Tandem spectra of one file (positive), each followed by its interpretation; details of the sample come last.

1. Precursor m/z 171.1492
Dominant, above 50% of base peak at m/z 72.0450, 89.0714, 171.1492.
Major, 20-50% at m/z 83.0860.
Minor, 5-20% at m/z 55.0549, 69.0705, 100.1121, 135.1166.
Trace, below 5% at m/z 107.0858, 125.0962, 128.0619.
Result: Likely formula C9H18N2O ([M+H]+, ion C9H19N2O+). Confidence 0.91. Elutes at 204 s.
Chance of each structure for C9H18N2O [M+H]+: 3-Cyclohexyl-1,1-dimethylurea, CN(C)C(=O)NC1CCCCC1 (49%); not listed (51%)
Peak formulas, by exact mass: 55.0549 C4H7+; 69.0705 C5H9+; 72.0450 C3H6NO+; 83.0860 C6H11+; 89.0714 C3H9N2O+; 100.1121 C6H14N+; 107.0858 C8H11+; 125.0962 C8H13O+; 171.1492 C9H19N2O+ precursor

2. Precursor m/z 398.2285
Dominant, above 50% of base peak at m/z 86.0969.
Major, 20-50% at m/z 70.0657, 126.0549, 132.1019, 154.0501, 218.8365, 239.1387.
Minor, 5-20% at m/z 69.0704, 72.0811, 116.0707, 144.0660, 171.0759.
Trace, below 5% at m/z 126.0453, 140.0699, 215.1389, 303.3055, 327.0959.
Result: Likely formula C19H31N3O6 ([M+H]+, ion C19H32N3O6+). Likely class: Carboxylic acids and derivatives. Confidence 0.95. Elutes at 205 s.
Chance of each structure for C19H31N3O6 [M+H]+: CCC(C)C(NC(=O)C1OC1C(=O)NCC(C)C)C(=O)N1CCCC1C(=O)O (9%); CCCNC(=O)C1OC1C(=O)NC(C(=O)N1CCCC1C(=O)OC)C(C)CC (3%); not listed (88%)
Peak formulas, by exact mass: 69.0704 C5H9+; 70.0657 C4H8N+; 72.0811 C4H10N+; 86.0969 C5H12N+; 116.0707 C5H10NO2+; 126.0549 C6H8NO2+; 132.1019 C6H14NO2+; 144.0660 C6H10NO3+; 154.0501 C7H8NO3+; 171.0759 C7H11N2O3+; 239.1387 C12H19N2O3+

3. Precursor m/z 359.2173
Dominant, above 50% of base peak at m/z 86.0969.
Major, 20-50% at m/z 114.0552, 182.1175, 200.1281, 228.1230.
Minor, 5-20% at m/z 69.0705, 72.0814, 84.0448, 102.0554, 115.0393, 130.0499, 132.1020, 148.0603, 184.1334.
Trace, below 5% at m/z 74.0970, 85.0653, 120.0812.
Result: Likely formula C17H30N2O6 ([M+H]+, ion C17H31N2O6+). Confidence 0.94. Elutes at 206 s.
Chance of each structure for C17H30N2O6 [M+H]+: CCC(C)C(NC(=O)C(NC(=O)CCCC(=O)O)C(C)CC)C(=O)O (in silico) (12%); not listed (88%)
Peak formulas, by exact mass: 69.0705 C5H9+; 72.0814 C4H10N+; 84.0448 C4H6NO+; 86.0969 C5H12N+; 102.0554 C4H8NO2+; 114.0552 C5H8NO2+; 115.0393 C5H7O3+; 120.0812 C8H10N+; 130.0499 C5H8NO3+; 132.1020 C6H14NO2+; 148.0603 C5H10NO4+; 182.1175 C10H16NO2+; 184.1334 C10H18NO2+; 200.1281 C10H18NO3+; 228.1230 C11H18NO4+

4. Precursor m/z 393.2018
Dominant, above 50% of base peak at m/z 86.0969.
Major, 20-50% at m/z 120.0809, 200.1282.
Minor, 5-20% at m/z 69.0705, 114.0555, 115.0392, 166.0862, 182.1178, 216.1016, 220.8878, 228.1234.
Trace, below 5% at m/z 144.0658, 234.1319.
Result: Likely formula C20H28N2O6 ([M+H]+, ion C20H29N2O6+). Likely class: Carboxylic acids and derivatives. Confidence 0.94. Elutes at 208 s.
Chance of each structure for C20H28N2O6 [M+H]+: CC(C)CC(NC(=O)C(Cc1ccccc1)NC(=O)CCCC(=O)O)C(=O)O (in silico) (16%); not listed (84%)
Peak formulas, by exact mass: 69.0705 C5H9+; 86.0969 C5H12N+; 114.0555 C5H8NO2+; 115.0392 C5H7O3+; 120.0809 C8H10N+; 166.0862 C9H12NO2+; 182.1178 C10H16NO2+; 200.1282 C10H18NO3+; 216.1016 C13H14NO2+; 228.1234 C11H18NO4+

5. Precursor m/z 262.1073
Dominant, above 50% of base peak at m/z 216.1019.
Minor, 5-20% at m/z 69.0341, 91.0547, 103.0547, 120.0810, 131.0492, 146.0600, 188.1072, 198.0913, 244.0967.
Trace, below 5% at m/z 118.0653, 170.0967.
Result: Ion formula C14H16NO4+; adduct and structure open. Confidence 1.00. Elutes at 208 s.
Chance of each structure for C14H15NO4 [M+H]+: CC1CC(=O)N(C(Cc2ccccc2)C(=O)O)C1=O (24%); not listed (76%)
Peak formulas, by exact mass: 69.0341 C4H5O+; 91.0547 C7H7+; 103.0547 C8H7+; 118.0653 C8H8N+; 120.0810 C8H10N+; 131.0492 C9H7O+; 146.0600 C9H8NO+; 170.0967 C12H12N+; 188.1072 C12H14NO+; 198.0913 C13H12NO+; 216.1019 C13H14NO2+; 244.0967 C14H14NO3+

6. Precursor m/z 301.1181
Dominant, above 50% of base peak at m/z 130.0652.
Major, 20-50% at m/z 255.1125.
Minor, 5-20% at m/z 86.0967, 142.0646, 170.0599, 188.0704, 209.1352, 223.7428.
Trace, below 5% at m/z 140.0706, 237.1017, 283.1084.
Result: Likely formula C16H16N2O4 ([M+H]+, ion C16H17N2O4+). Confidence 0.97. Elutes at 208 s.
Peak formulas, by exact mass: 130.0652 C9H8N+; 140.0706 C7H10NO2+; 142.0646 C10H8N+; 170.0599 C11H8NO+; 188.0704 C11H10NO2+; 255.1125 C15H15N2O2+; 283.1084 C16H15N2O3+

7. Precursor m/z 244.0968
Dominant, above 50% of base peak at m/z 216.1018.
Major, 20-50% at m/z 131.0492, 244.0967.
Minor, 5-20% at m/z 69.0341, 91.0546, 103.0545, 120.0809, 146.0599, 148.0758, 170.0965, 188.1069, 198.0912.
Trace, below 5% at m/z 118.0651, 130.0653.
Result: Ion formula C14H14NO3+; adduct and structure open. Confidence 1.00. Elutes at 209 s.
Peak formulas, by exact mass: 69.0341 C4H5O+; 91.0546 C7H7+; 103.0545 C8H7+; 120.0809 C8H10N+; 131.0492 C9H7O+; 146.0599 C9H8NO+; 148.0758 C9H10NO+; 170.0965 C12H12N+; 188.1069 C12H14NO+; 198.0912 C13H12NO+; 216.1018 C13H14NO2+; 244.0967 C14H14NO3+ precursor

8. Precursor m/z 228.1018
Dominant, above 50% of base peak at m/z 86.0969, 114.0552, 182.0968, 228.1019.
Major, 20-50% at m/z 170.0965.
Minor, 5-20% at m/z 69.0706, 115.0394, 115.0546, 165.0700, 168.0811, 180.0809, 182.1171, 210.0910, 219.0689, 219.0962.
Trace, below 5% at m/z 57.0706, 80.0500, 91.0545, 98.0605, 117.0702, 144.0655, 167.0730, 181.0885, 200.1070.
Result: Ion formula C14H14NO2+; adduct and structure open. Confidence 1.00. Elutes at 209 s.
Peak formulas, by exact mass: 69.0706 C5H9+; 114.0552 C5H8NO2+; 115.0546 C9H7+; 165.0700 C13H9+; 168.0811 C12H10N+; 170.0965 C12H12N+; 180.0809 C13H10N+; 182.0968 C13H12N+; 210.0910 C14H12NO+; 228.1019 C14H14NO2+ precursor

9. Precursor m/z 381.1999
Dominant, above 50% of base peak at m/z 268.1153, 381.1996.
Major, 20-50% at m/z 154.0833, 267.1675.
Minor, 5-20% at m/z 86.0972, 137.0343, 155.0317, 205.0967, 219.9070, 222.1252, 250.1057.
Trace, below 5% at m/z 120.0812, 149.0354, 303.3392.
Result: Likely formula C17H30N2O6 ([M+Na]+, ion C17H30N2NaO6+). Confidence 0.96. Elutes at 209 s.
Chance of each structure for C17H30N2O6 [M+Na]+: CC(C)CC(NC(=O)C(CC(C)C)NC(=O)CCCC(=O)O)C(=O)O (in silico) (14%); CCC(C)C(NC(=O)C(CC(C)C)NC(=O)CCCC(=O)O)C(=O)O (in silico) (3%); not listed (83%)
Peak formulas, by exact mass: 86.0972 C5H12N+; 137.0343 C6H5N2O2+; 149.0354 C7H5N2O2+; 154.0833 C6H13NNaO2+; 155.0317 C5H8NaO4+; 250.1057 C11H17NNaO4+; 268.1153 C11H19NNaO5+; 381.1996 C17H30N2NaO6+ precursor

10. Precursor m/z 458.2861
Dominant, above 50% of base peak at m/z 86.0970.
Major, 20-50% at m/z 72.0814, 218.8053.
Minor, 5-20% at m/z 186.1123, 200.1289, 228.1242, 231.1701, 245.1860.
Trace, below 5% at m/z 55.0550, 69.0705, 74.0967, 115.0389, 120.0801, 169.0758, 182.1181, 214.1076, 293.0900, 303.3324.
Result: Likely formula C22H39N3O7 ([M+H]+, ion C22H40N3O7+). Confidence 0.97. Elutes at 211 s.
Peak formulas, by exact mass: 72.0814 C4H10N+; 74.0967 C4H12N+; 86.0970 C5H12N+; 115.0389 C5H7O3+; 120.0801 C8H10N+; 186.1123 C9H16NO3+; 200.1289 C10H18NO3+; 214.1076 C10H16NO4+; 228.1242 C11H18NO4+; 231.1701 C11H23N2O3+; 245.1860 C12H25N2O3+

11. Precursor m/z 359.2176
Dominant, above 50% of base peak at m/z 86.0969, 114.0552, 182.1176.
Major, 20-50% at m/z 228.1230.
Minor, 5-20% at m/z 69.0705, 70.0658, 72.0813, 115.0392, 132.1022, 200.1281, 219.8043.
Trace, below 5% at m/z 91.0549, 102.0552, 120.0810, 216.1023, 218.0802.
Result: Likely formula C17H30N2O6 ([M+H]+, ion C17H31N2O6+). Likely class: Carboxylic acids and derivatives. Confidence 0.98. Elutes at 211 s.
Chance of each structure for C17H30N2O6 [M+H]+: CCC(C)C(NC(=O)CCCC(=O)NC(C(=O)O)C(C)CC)C(=O)O (in silico) (13%); CCC(C)C(NC(=O)C(NC(=O)CCCC(=O)O)C(C)CC)C(=O)O (in silico) (7%); not listed (80%)
Peak formulas, by exact mass: 69.0705 C5H9+; 70.0658 C4H8N+; 72.0813 C4H10N+; 86.0969 C5H12N+; 114.0552 C5H8NO2+; 115.0392 C5H7O3+; 120.0810 C8H10N+; 132.1022 C6H14NO2+; 182.1176 C10H16NO2+; 200.1281 C10H18NO3+; 228.1230 C11H18NO4+

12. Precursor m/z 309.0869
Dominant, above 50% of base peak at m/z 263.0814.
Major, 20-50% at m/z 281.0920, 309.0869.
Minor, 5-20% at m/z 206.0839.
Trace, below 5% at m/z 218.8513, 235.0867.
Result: Ion formula C17H13N2O4+; adduct and structure open. Possibly formed in the source. Confidence 1.00. Elutes at 212 s.
Peak formulas, by exact mass: 263.0814 C16H11N2O2+; 281.0920 C16H13N2O3+; 309.0869 C17H13N2O4+ precursor

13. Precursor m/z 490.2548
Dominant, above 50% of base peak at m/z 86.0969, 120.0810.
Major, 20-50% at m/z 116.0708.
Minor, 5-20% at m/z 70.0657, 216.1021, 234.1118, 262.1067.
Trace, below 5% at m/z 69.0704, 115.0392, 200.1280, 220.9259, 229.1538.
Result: Ion formula C25H36N3O7+; adduct and structure open. Confidence 0.99. Elutes at 213 s.
Peak formulas, by exact mass: 69.0704 C5H9+; 70.0657 C4H8N+; 86.0969 C5H12N+; 116.0708 C5H10NO2+; 120.0810 C8H10N+; 200.1280 C10H18NO3+; 216.1021 C13H14NO2+

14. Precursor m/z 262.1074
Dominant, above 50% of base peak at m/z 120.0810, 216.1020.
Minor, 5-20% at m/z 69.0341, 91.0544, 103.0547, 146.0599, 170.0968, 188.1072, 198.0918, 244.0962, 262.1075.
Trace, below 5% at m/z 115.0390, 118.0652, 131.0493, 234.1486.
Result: Ion formula C14H16NO4+; adduct and structure open. Confidence 1.00. Elutes at 213 s.
Peak formulas, by exact mass: 69.0341 C4H5O+; 91.0544 C7H7+; 103.0547 C8H7+; 118.0652 C8H8N+; 120.0810 C8H10N+; 131.0493 C9H7O+; 146.0599 C9H8NO+; 170.0968 C12H12N+; 188.1072 C12H14NO+; 198.0918 C13H12NO+; 216.1020 C13H14NO2+; 262.1075 C14H16NO4+ precursor

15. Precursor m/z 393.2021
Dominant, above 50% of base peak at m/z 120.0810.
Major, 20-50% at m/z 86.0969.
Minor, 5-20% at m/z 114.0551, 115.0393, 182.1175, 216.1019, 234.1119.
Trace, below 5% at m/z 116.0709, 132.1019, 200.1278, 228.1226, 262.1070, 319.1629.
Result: Likely formula C20H28N2O6 ([M+H]+, ion C20H29N2O6+). Confidence 0.97. Elutes at 215 s.
Chance of each structure for C20H28N2O6 [M+H]+: CC(C)CC(NC(=O)C(Cc1ccccc1)NC(=O)CCCC(=O)O)C(=O)O (in silico) (16%); not listed (84%)
Peak formulas, by exact mass: 86.0969 C5H12N+; 114.0551 C5H8NO2+; 115.0393 C5H7O3+; 116.0709 C5H10NO2+; 120.0810 C8H10N+; 132.1019 C6H14NO2+; 182.1175 C10H16NO2+; 200.1278 C10H18NO3+; 216.1019 C13H14NO2+

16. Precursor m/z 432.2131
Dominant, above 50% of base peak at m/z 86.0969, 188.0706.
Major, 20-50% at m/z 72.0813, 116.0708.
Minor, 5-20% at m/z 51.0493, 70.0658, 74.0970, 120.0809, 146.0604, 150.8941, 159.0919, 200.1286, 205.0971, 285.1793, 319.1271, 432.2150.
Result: Likely formula C22H29N3O6 ([M+H]+, ion C22H30N3O6+). Confidence 0.94. Elutes at 215 s.
Chance of each structure for C22H29N3O6 [M+H]+: CCC(C)C(NC(=O)CCCC(=O)NC(Cc1c[nH]c2ccccc12)C(=O)O)C(=O)O (in silico) (11%); CCC(C)C(NC(=O)CCCC(=O)O)C(=O)NC(Cc1c[nH]c2ccccc12)C(=O)O (in silico) (5%); not listed (84%)
Peak formulas, by exact mass: 70.0658 C4H8N+; 72.0813 C4H10N+; 74.0970 C4H12N+; 86.0969 C5H12N+; 116.0708 C5H10NO2+; 120.0809 C8H10N+; 146.0604 C9H8NO+; 159.0919 C10H11N2+; 188.0706 C11H10NO2+; 200.1286 C10H18NO3+; 205.0971 C11H13N2O2+; 432.2150 C22H30N3O6+ precursor

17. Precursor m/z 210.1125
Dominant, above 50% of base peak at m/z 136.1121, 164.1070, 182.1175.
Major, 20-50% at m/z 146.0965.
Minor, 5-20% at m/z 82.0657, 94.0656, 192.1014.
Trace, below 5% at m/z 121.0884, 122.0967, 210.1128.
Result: Likely formula C11H15NO3 ([M+H]+, ion C11H16NO3+). Likely class: Carboxylic acids and derivatives. Confidence 0.95. Elutes at 215 s.
Chance of each structure for C11H15NO3 [M+H]+: 2-(2-formylpyrrol-1-yl)-4-methylpentanoic acid, CC(C)CC(C(=O)O)n1cccc1C=O (24%); 2-(2-formylpyrrol-1-yl)-3-methylpentanoic acid, CCC(C)C(C(=O)O)n1cccc1C=O (15%); 6-(5-formyl-1H-pyrrol-2-yl)hexanoic acid, O=Cc1ccc(CCCCCC(=O)O)[nH]1 (5%); not listed (56%)
Peak formulas, by exact mass: 82.0657 C5H8N+; 94.0656 C6H8N+; 136.1121 C9H14N+; 146.0965 C10H12N+; 164.1070 C10H14NO+; 182.1175 C10H16NO2+; 192.1014 C11H14NO2+; 210.1128 C11H16NO3+ precursor

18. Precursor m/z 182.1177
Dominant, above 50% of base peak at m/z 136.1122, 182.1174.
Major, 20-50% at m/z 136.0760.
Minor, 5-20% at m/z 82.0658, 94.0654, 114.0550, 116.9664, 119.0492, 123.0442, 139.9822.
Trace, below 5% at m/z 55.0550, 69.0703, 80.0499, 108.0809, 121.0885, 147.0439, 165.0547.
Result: Ion formula C10H16NO2+; adduct and structure open. Possibly formed in the source. Confidence 1.00. Elutes at 215 s.
Peak formulas, by exact mass: 82.0658 C5H8N+; 94.0654 C6H8N+; 114.0550 C5H8NO2+; 119.0492 C8H7O+; 123.0442 C7H7O2+; 136.0760 C8H10NO+; 136.1122 C9H14N+; 182.1174 C10H16NO2+ precursor

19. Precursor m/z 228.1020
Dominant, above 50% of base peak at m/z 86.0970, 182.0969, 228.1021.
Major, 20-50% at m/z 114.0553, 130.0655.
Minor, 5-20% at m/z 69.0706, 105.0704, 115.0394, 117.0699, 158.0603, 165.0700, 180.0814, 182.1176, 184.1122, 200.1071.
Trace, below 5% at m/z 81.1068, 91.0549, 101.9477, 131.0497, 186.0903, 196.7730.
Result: Ion formula C14H14NO2+; adduct and structure open. Confidence 1.00. Elutes at 216 s.
Peak formulas, by exact mass: 69.0706 C5H9+; 91.0549 C7H7+; 105.0704 C8H9+; 114.0553 C5H8NO2+; 117.0699 C9H9+; 130.0655 C9H8N+; 131.0497 C9H7O+; 158.0603 C10H8NO+; 165.0700 C13H9+; 180.0814 C13H10N+; 182.0969 C13H12N+; 184.1122 C13H14N+; 200.1071 C13H14NO+; 228.1021 C14H14NO2+ precursor

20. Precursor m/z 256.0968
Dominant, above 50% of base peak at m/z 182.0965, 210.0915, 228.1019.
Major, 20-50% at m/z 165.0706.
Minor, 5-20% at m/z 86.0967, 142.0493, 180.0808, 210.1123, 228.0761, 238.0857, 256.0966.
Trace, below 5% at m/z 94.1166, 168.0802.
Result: Likely formula C15H13NO3 ([M+H]+, ion C15H14NO3+). Confidence 0.79. Elutes at 216 s.
Chance of each structure for C15H13NO3 [M+H]+: O=Cc1ccc2n1C(Cc1ccccc1)C(=O)OC2 (31%); not listed (69%)
Peak formulas, by exact mass: 142.0493 C6H8NO3+; 165.0706 C13H9+; 180.0808 C13H10N+; 182.0965 C13H12N+; 210.0915 C14H12NO+; 228.1019 C14H14NO2+; 256.0966 C15H14NO3+ precursor

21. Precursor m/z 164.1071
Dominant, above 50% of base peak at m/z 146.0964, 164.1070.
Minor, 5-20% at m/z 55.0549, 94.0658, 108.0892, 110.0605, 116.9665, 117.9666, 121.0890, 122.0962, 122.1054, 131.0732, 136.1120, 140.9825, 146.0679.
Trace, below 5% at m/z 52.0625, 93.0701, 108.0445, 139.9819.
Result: Ion formula C10H14NO+; adduct and structure open. Possibly formed in the source. Confidence 0.96. Elutes at 216 s.
Peak formulas, by exact mass: 55.0549 C4H7+; 93.0701 C7H9+; 94.0658 C6H8N+; 108.0445 C6H6NO+; 110.0605 C6H8NO+; 121.0890 C8H11N+•; 122.0962 C8H12N+; 131.0732 C9H9N+•; 136.1120 C9H14N+; 146.0964 C10H12N+; 164.1070 C10H14NO+ precursor

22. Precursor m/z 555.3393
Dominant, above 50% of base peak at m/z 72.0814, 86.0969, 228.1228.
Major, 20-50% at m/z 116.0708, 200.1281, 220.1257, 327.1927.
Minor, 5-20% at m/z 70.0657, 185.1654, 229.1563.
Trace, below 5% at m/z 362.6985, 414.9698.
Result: Likely formula C27H46N4O8 ([M+H]+, ion C27H47N4O8+). Confidence 0.98. Elutes at 217 s.
Peak formulas, by exact mass: 70.0657 C4H8N+; 72.0814 C4H10N+; 86.0969 C5H12N+; 116.0708 C5H10NO2+; 185.1654 C10H21N2O+; 200.1281 C10H18NO3+; 220.1257 C17H16+•; 228.1228 C11H18NO4+; 327.1927 C16H27N2O5+

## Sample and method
Listed for the study as a whole: Botrytis cinerea, Bacillus subtilis
Instrument: Q Exactive HF
Method: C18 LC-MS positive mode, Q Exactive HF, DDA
Project: Botrytis-Bacillus - Interaction
Repository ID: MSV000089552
